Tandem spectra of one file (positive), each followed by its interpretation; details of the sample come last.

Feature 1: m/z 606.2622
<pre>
1) 606.2623;22% [C24H40N5O13+ (precursor)]
2) 475.1661;23% [C18H27N4O11+ loss of C6H13NO2]
3) 457.1575;14% [C18H25N4O10+ loss of C6H15NO3]
4) 376.1744;18%
5) 346.1244;45% [C13H20N3O8+]
6) 328.1149;23% [C13H18N3O7+]
7) 245.0769;100% [C9H13N2O6+]
8) 243.1349;29% [C11H19N2O4+]
9) 231.0978;47% [C9H15N2O5+]
10) 227.0662;14% [C9H11N2O5+]
11) 217.0825;54% [C8H13N2O5+]
12) 203.1024;72% [C8H15N2O4+]
13) 199.0713;20% [C8H11N2O4+]
14) 197.1288;14% [C10H17N2O2+]
15) 185.0556;12% [C7H9N2O4+]
16) 181.0609;29% [C8H9N2O3+]
17) 168.0658;24% [C8H10NO3+]
18) 140.0704;37% [C7H10NO2+]
19) 132.1022;21% [C6H14NO2+]
20) 102.0550;26% [C4H8NO2+]
21) 86.0965;18% [C5H12N+]
22) 84.0446;27% [C4H6NO+]
</pre>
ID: Likely formula C24H39N5O13 ([M+H]+, ion C24H40N5O13+). Elutes at 1.8 min.

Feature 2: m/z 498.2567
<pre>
1) 268.1661;4% [C13H22N3O3+]
2) 240.1709;4% [C12H22N3O2+]
3) 231.0979;100% [C9H15N2O5+]
4) 155.0817;34% [C7H11N2O2+]
5) 127.0867;26% [C6H11N2O+]
6) 86.0966;9% [C5H12N+]
</pre>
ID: The ion is C22H36N5O8+. Class: Polypeptides. Elutes at 1.9 min.

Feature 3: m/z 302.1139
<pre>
1) 284.1053;4%
2) 256.1445;8%
3) 205.0974;76% [C11H13N2O2+ loss of C4H3NO2]
4) 188.0707;100% [C11H10NO2+ loss of C4H6N2O2]
5) 171.0765;6% [C7H11N2O3+ loss of C8H5NO]
6) 170.0601;5% [C11H8NO+ loss of C4H8N2O3]
7) 159.0918;9% [C10H11N2+ loss of C5H5NO4]
8) 146.0601;9% [C9H8NO+ loss of C6H8N2O3]
9) 130.0652;50% [C9H8N+ loss of C6H8N2O4]
10) 125.0710;12% [C6H9N2O+ loss of C9H7NO3]
11) 84.0446;10% [C4H6NO+]
</pre>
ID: Likely formula C15H15N3O4 ([M+H]+, ion C15H16N3O4+). Class: Carboxylic acids and derivatives. Elutes at 1.9 min.
Possible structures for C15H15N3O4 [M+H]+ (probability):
- NC(=O)C=CC(=O)NC(Cc1c[nH]c2ccccc12)C(=O)O (in silico), p=15%
- O=C1CC(C(=O)NC(Cc2c[nH]c3ccccc23)C(=O)O)N1 (in silico), p=3%
- something else, p=82%

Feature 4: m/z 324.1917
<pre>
1) 227.1395;7% [C11H19N2O3+ loss of C5H7NO]
2) 227.0792;16%
3) 211.1075;8% [C10H15N2O3+ loss of C6H11NO]
4) 211.0689;13%
5) 209.1286;88% [C11H17N2O2+ loss of C5H9NO2]
6) 193.0607;4% [C9H9N2O3+ loss of C7H17NO]
7) 181.1336;76% [C10H17N2O+ loss of C6H9NO3]
8) 153.1387;100% [C9H17N2+ loss of C7H9NO4]
9) 128.0707;23% [C6H10NO2+ loss of C10H16N2O2]
10) 84.0809;52% [C5H10N+]
</pre>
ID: Likely formula C16H25N3O4 ([M+H]+, ion C16H26N3O4+). Class: Carboxylic acids and derivatives. Elutes at 1.9 min.

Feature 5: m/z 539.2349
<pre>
1) 539.2344;8% [C24H35N4O10+ (precursor)]
2) 408.1407;24% [C18H22N3O8+ loss of C6H13NO2]
3) 380.1469;13%
4) 376.1721;6% [C15H26N3O8+ loss of C9H9NO2]
5) 358.1611;5% [C15H24N3O7+ loss of C9H11NO3]
6) 279.0977;27% [C13H15N2O5+]
7) 262.0705;10% [C13H12NO5+]
8) 245.0775;27% [C9H13N2O6+]
9) 243.1344;15% [C11H19N2O4+]
10) 233.0923;10% [C12H13N2O3+]
11) 217.0825;20% [C8H13N2O5+]
12) 199.0714;5% [C8H11N2O4+]
13) 197.1290;12% [C10H17N2O2+]
14) 182.0447;6% [C8H8NO4+]
15) 181.0979;6% [C9H13N2O2+]
16) 136.0758;100% [C8H10NO+]
17) 132.1018;5% [C6H14NO2+]
18) 130.0501;7% [C5H8NO3+]
19) 119.0495;8% [C8H7O+]
20) 102.0549;12% [C4H8NO2+]
21) 86.0964;11% [C5H12N+]
22) 84.0445;6% [C4H6NO+]
</pre>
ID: Likely formula C24H34N4O10 ([M+H]+, ion C24H35N4O10+). Elutes at 1.9 min.

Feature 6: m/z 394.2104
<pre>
1) 394.2111;20% [C18H28N5O5+ (precursor)]
2) 376.1982;14% [C18H26N5O4+ loss of H2O]
3) 297.1568;5% [C13H21N4O4+ loss of C5H7NO]
4) 281.0946;4%
5) 279.1457;35% [C13H19N4O3+ loss of C5H9NO2]
6) 261.1349;14% [C13H17N4O2+ loss of C5H11NO3]
7) 251.1504;16% [C12H19N4O2+ loss of C6H9NO3]
8) 233.1402;9% [C12H17N4O+ loss of C6H11NO4]
9) 223.1552;4%
10) 211.1080;5% [C10H15N2O3+ loss of C8H13N3O2]
11) 166.0610;4% [C7H8N3O2+]
12) 116.0705;5% [C5H10NO2+]
13) 110.0714;100% [C5H8N3+]
14) 84.0811;5% [C5H10N+]
</pre>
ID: Likely formula C18H27N5O5 ([M+H]+, ion C18H28N5O5+). Elutes at 1.9 min.
Possible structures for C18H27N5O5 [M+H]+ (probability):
- CC(C)CC(NC=O)C(=O)NC(Cc1cnc[nH]1)C(=O)N1CCCC1C(=O)O (in silico), p=9%
- CCC(C)C(NC=O)C(=O)NC(Cc1cnc[nH]1)C(=O)N1CCCC1C(=O)O (in silico), p=7%
- something else, p=84%

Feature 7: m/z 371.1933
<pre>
1) 354.1660;7% [C16H24N3O6+ loss of NH3]
2) 308.1606;6% [C15H22N3O4+ loss of CH5NO2]
3) 243.1343;23% [C11H19N2O4+ loss of C5H8N2O2]
4) 240.0982;62% [C10H14N3O4+ loss of C6H13NO2]
5) 223.0715;11% [C10H11N2O4+ loss of C6H16N2O2]
6) 212.1032;31% [C9H14N3O3+ loss of C7H13NO3]
7) 197.1287;18% [C10H17N2O2+ loss of C6H10N2O4]
8) 197.0923;7% [C9H13N2O3+ loss of C7H14N2O3]
9) 195.0767;19% [C9H11N2O3+ loss of C7H16N2O3]
10) 167.0819;5% [C8H11N2O2+]
11) 132.1021;37% [C6H14NO2+]
12) 129.0660;96% [C5H9N2O2+]
13) 86.0966;47% [C5H12N+]
14) 84.0446;100% [C4H6NO+]
</pre>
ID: Likely formula C16H26N4O6 ([M+H]+, ion C16H27N4O6+). Elutes at 1.9 min.
Possible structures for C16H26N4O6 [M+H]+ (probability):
- CC(C)CC(NC(=O)C(CCC(N)=O)NC(=O)C1CCC(=O)N1)C(=O)O (in silico), p=9%
- CCC(C)C(NC(=O)C(CCC(N)=O)NC(=O)C1CCC(=O)N1)C(=O)O (in silico), p=3%
- something else, p=88%

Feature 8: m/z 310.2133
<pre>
1) 310.2131;100% [C16H28N3O3+ (precursor)]
2) 265.1538;2% [C14H21N2O3+ loss of C2H7N]
3) 264.2075;10% [C15H26N3O+ loss of CH2O2]
4) 211.1444;17% [C11H19N2O2+ loss of C5H9NO]
5) 200.0367;4%
6) 197.0565;3%
7) 184.1336;3% [C10H18NO2+ loss of C6H10N2O]
8) 180.1263;2% [C10H16N2O+•]
9) 167.1543;10% [C10H19N2+ loss of C6H9NO3]
10) 167.1179;4% [C9H15N2O+ loss of C7H13NO2]
11) 165.1388;8% [C10H17N2+ loss of C6H11NO3]
12) 151.1230;2% [C9H15N2+ loss of C7H13NO3]
13) 151.0982;3%
14) 140.1432;2% [C9H18N+ loss of C7H10N2O3]
15) 139.1228;2% [C8H15N2+ loss of C8H13NO3]
16) 138.1275;2% [C9H16N+ loss of C7H12N2O3]
17) 137.0710;2% [C7H9N2O+ loss of C9H19NO2]
18) 131.9745;3%
19) 120.0809;2% [C8H10N+ loss of C8H18N2O3]
20) 116.0709;1% [C5H10NO2+ loss of C11H18N2O]
21) 86.0966;4% [C5H12N+]
22) 84.0809;3% [C5H10N+]
</pre>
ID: Best ion formula, uncertain: C16H28N3O3+. Elutes at 2.0 min.

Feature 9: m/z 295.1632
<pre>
1) 295.1633;100% [C13H24N2NaO4+ (precursor)]
2) 277.1519;2% [C13H22N2NaO3+ loss of H2O]
3) 249.0835;1%
4) 211.1056;16% [C8H16N2NaO3+ loss of C5H8O]
5) 166.0842;24% [C7H13NNaO2+ loss of C6H11NO2]
6) 165.1001;20% [C7H14N2NaO+ loss of C6H10O3]
7) 136.0756;1% [C8H10NO+ loss of C5H14NNaO3]
8) 123.0552;1% [C6H7N2O+ loss of C7H17NaO3]
9) 120.0810;2% [C8H10N+ loss of C5H14NNaO4]
10) 86.0967;1% [C5H12N+]
11) 84.0808;1% [C5H10N+]
</pre>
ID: Likely formula C13H24N2O4 ([M+Na]+, ion C13H24N2NaO4+). Class: Carboxylic acids and derivatives. Elutes at 2.0 min.
Possible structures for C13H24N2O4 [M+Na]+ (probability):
- CCCCC(=O)NC(CCCCNC(C)=O)C(=O)O (in silico), p=15%
- CC(=O)NCCCCC(NC(=O)CC(C)C)C(=O)O (in silico), p=5%
- something else, p=80%

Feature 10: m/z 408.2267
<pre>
1) 408.2271;26% [C19H30N5O5+ (precursor)]
2) 309.1616;9%
3) 308.1586;5%
4) 293.1612;29% [C14H21N4O3+ loss of C5H9NO2]
5) 253.1299;8% [C11H17N4O3+ loss of C8H13NO2]
6) 235.1192;17% [C11H15N4O2+ loss of C8H15NO3]
7) 156.0768;7% [C6H10N3O2+]
8) 116.0708;4% [C5H10NO2+]
9) 110.0715;100% [C5H8N3+]
10) 86.0967;4% [C5H12N+]
</pre>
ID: Likely formula C19H29N5O5 ([M+H]+, ion C19H30N5O5+). Elutes at 2.0 min.
Possible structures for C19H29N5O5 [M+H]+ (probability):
- CCC(C)C(NC(C)=O)C(=O)NC(Cc1cnc[nH]1)C(=O)N1CCCC1C(=O)O (in silico), p=9%
- CC(=O)NC(CC(C)C)C(=O)NC(Cc1cnc[nH]1)C(=O)N1CCCC1C(=O)O (in silico), p=6%
- something else, p=85%

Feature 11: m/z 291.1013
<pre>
1) 291.1016;13% [C11H19N2O5S+ (precursor)]
2) 245.0956;10% [C10H17N2O3S+ loss of CH2O2]
3) 146.0272;100% [C5H8NO2S+ loss of C6H11NO3]
4) 105.0007;5% [C3H5O2S+ loss of C8H14N2O3]
5) 100.0217;16% [C4H6NS+ loss of C7H13NO5]
</pre>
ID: Likely formula C11H18N2O5S ([M+H]+, ion C11H19N2O5S+). Class: Carboxylic acids and derivatives. Elutes at 2.0 min.
Possible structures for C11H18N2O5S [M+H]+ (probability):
- CC(C)C(NC(=O)C1CSCC(C(=O)O)N1)C(=O)O (in silico), p=9%
- CC(C)C(NC(=O)C1(C)NC(C(=O)O)CS1)C(=O)O (in silico), p=8%
- something else, p=83%

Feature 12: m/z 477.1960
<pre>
1) 477.1957;100% [C20H30N4NaO8+ (precursor)]
2) 378.1278;88% [C15H21N3NaO7+ loss of C5H9NO]
3) 360.1168;8% [C15H19N3NaO6+ loss of C5H11NO2]
4) 332.1221;6% [C14H19N3NaO5+ loss of C6H11NO3]
5) 249.0850;14% [C10H14N2NaO4+]
6) 231.0745;21% [C10H12N2NaO3+]
</pre>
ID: Likely formula C20H30N4O8 ([M+Na]+, ion C20H30N4NaO8+). Class: Polypeptides. Elutes at 2.0 min.
Possible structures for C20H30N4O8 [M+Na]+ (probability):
- CC(C)C(NC(=O)C(CCC(=O)O)NC(=O)C1CCCN1C(=O)C1CCC(=O)N1)C(=O)O (in silico), p=15%
- something else, p=85%

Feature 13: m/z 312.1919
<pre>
1) 195.1131;75% [C10H15N2O2+ loss of C5H11NO2]
2) 167.1182;62% [C9H15N2O+ loss of C6H11NO3]
3) 139.1232;100% [C8H15N2+ loss of C7H11NO4]
4) 122.0966;15% [C8H12N+ loss of C7H14N2O4]
5) 83.0607;7% [C4H7N2+]
</pre>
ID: Best ion formula, uncertain: C15H26N3O4+. Another ion of the same compound would help confirm this. Elutes at 2.0 min.

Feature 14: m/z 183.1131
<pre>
1) 183.1129;10% [C9H15N2O2+ (precursor)]
2) 159.9693;8%
3) 155.1181;100% [C8H15N2O+ loss of CO]
4) 141.9588;6%
5) 138.1279;6%
6) 131.9745;16%
7) 127.1232;50% [C7H15N2+ loss of C2O2]
8) 113.9639;36%
9) 99.0554;8% [C4H7N2O+ loss of C5H8O]
10) 98.0967;11% [C6H12N+ loss of C3H3NO2]
11) 86.0967;13% [C5H12N+ loss of C4H3NO2]
</pre>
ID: The ion is C9H15N2O2+. Class: Carboxylic acids and derivatives. Elutes at 2.0 min.
Possible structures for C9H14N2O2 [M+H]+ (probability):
- Cyclo(dehydroala-Leu), C=C1NC(=O)C(CC(C)C)NC1=O, p=22%
- Cyclo-(dehydroAla-Ile), C=C1NC(=O)C(C(C)CC)NC1=O, p=4%
- something else, p=74%

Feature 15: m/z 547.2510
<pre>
1) 547.2480;43% [C25H35N6O8+ (precursor)]
2) 430.1731;26% [C20H24N5O6+ loss of C5H11NO2]
3) 413.1468;39% [C20H21N4O6+ loss of C5H14N2O2]
4) 361.1706;15% [C14H25N4O7+ loss of C11H10N2O]
5) 319.1401;13%
6) 302.1137;56% [C15H16N3O4+]
7) 285.0871;44% [C15H13N2O4+]
8) 244.0931;48% [C9H14N3O5+]
9) 229.1190;17%
10) 228.1350;17% [C10H18N3O3+]
11) 215.1390;17% [C10H19N2O3+]
12) 214.0978;14% [C12H12N3O+]
13) 187.0867;25% [C11H11N2O+]
14) 183.1130;12% [C9H15N2O2+]
15) 170.0603;79% [C11H8NO+]
16) 159.0919;100% [C10H11N2+]
17) 133.0607;35% [C4H9N2O3+]
18) 132.0812;15% [C9H10N+]
19) 130.0652;31% [C9H8N+]
20) 129.0660;11% [C5H9N2O2+]
21) 101.0710;11% [C4H9N2O+]
22) 84.0445;28% [C4H6NO+]
</pre>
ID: Likely formula C25H34N6O8 ([M+H]+, ion C25H35N6O8+). Class: Polypeptides. Elutes at 2.1 min.
Possible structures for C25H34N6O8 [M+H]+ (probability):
- CC(C)C(NC(=O)C(CCC(N)=O)NC(=O)C(CC(=O)O)NC(=O)C(N)Cc1c[nH]c2ccccc12)C(=O)O (in silico), p=22%
- something else, p=78%

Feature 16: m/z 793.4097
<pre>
1) 397.2085;38%
2) 379.1974;19%
3) 351.2030;100%
4) 266.1138;54% [C12H16N3O4+]
5) 238.1183;5% [C11H16N3O3+]
6) 229.1550;75% [C11H21N2O3+]
7) 183.1494;38% [C10H19N2O+]
8) 183.0768;6% [C8H11N2O3+]
</pre>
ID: The ion is C36H57N8O12+. Class: Polypeptides. Elutes at 2.1 min.
Possible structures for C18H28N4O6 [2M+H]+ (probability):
- CCC(C)C(NC(=O)C1CCCN1C(=O)CNC(=O)C1CCC(=O)N1)C(=O)O (in silico), p=19%
- CC(C)CC(NC(=O)C1CCCN1C(=O)CNC(=O)C1CCC(=O)N1)C(=O)O (in silico), p=3%
- something else, p=78%

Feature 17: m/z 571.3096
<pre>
1) 329.1818;5%
2) 243.1342;11% [C11H19N2O4+]
3) 230.1138;100% [C9H16N3O4+]
4) 215.1395;21% [C10H19N2O3+]
5) 213.0872;10% [C9H13N2O4+]
6) 197.1290;5% [C10H17N2O2+]
7) 133.0607;8% [C4H9N2O3+]
8) 86.0966;5% [C5H12N+]
</pre>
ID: Likely formula C25H42N6O9 ([M+H]+, ion C25H43N6O9+). Elutes at 2.1 min.
Possible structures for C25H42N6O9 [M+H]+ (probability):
- CCC(C)C(NC(=O)C(N)CCC(=O)O)C(=O)NC(C(=O)N1CCCC1C(=O)NC(CC(N)=O)C(=O)O)C(C)C, p=49%
- something else, p=51%

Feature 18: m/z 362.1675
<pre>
1) 362.1691;100% [C16H25N3NaO5+ (precursor)]
2) 265.1445;3% [C15H21O4+ loss of CH4N3NaO]
3) 249.0849;47% [C10H14N2NaO4+ loss of C6H11NO]
4) 247.1341;2% [C15H19O3+ loss of CH6N3NaO2]
5) 231.0747;11% [C10H12N2NaO3+ loss of C6H13NO2]
6) 219.1399;3%
7) 218.1368;2%
8) 217.1344;2% [C13H17N2O+ loss of C3H8NNaO4]
9) 170.0600;7% [C11H8NO+ loss of C5H17N2NaO4]
10) 120.0809;2% [C8H10N+]
11) 116.0706;5% [C5H10NO2+]
12) 110.0714;2% [C5H8N3+]
13) 86.0967;4% [C5H12N+]
14) 84.0809;2% [C5H10N+]
</pre>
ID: Likely formula C16H25N3O5 ([M+Na]+, ion C16H25N3NaO5+). Elutes at 2.1 min.
Possible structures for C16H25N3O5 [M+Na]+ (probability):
- CCC(C)C(NC(=O)C1CCCN1C(=O)C1CCC(=O)N1)C(=O)O (in silico), p=14%
- CC(C)CC(NC(=O)C1CCCN1C(=O)C1CCC(=O)N1)C(=O)O (in silico), p=8%
- something else, p=78%

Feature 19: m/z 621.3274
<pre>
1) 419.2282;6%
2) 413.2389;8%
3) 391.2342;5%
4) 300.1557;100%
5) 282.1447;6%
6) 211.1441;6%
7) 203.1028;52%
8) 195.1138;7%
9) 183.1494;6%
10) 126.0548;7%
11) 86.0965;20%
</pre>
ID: Unknown. Elutes at 2.1 min.

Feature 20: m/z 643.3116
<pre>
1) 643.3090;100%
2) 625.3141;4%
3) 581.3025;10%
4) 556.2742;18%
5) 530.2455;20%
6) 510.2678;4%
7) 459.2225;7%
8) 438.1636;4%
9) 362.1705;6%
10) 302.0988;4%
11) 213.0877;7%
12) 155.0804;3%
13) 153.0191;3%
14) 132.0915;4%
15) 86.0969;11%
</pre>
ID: Unassigned. Elutes at 2.1 min.

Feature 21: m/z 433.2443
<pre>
1) 433.2426;100% [C20H34N4NaO5+ (precursor)]
2) 334.1740;68% [C15H25N3NaO4+ loss of C5H9NO]
3) 312.1377;6%
4) 294.1429;6% [C12H21N3NaO4+ loss of C8H13NO]
5) 237.1212;21% [C10H18N2NaO3+ loss of C10H16N2O2]
</pre>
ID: Likely formula C20H34N4O5 ([M+Na]+, ion C20H34N4NaO5+). Elutes at 2.2 min.

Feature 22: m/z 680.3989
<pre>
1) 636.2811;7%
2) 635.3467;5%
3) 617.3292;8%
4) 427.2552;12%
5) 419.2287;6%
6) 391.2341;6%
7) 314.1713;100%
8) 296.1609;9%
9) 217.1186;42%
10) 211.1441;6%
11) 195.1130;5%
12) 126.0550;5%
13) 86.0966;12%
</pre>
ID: Not annotated. Elutes at 2.2 min.

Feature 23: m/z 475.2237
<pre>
1) 229.1550;100% [C11H21N2O3+]
2) 219.0801;5%
3) 185.0922;11% [C8H13N2O3+]
4) 183.1492;5% [C10H19N2O+]
5) 171.0766;15% [C7H11N2O3+]
</pre>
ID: The ion is C20H35N4O7S+. Elutes at 2.3 min.

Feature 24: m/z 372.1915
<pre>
1) 372.1924;9% [C20H26N3O4+ (precursor)]
2) 275.1393;21% [C15H19N2O3+ loss of C5H7NO]
3) 257.1287;53% [C15H17N2O2+ loss of C5H9NO2]
4) 229.1339;42% [C14H17N2O+ loss of C6H9NO3]
5) 201.1387;100% [C13H17N2+ loss of C7H9NO4]
6) 132.0809;88% [C9H10N+]
7) 128.0706;45% [C6H10NO2+]
8) 86.0965;5% [C5H12N+]
9) 84.0810;15% [C5H10N+]
</pre>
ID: Likely formula C20H25N3O4 ([M+H]+, ion C20H26N3O4+). Class: Carboxylic acids and derivatives. Elutes at 2.4 min.

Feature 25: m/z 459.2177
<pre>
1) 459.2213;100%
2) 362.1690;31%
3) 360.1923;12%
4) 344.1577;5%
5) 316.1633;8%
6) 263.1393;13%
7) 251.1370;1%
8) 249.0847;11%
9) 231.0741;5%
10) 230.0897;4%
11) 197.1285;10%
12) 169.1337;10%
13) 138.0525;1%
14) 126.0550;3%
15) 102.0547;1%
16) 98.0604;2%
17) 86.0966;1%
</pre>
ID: Unassigned. Elutes at 2.4 min.

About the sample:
Source: Bacillus subtilis
Mass spectrometer: Q Exactive
Study: Bacillus-Fungus interaction IV
Accession: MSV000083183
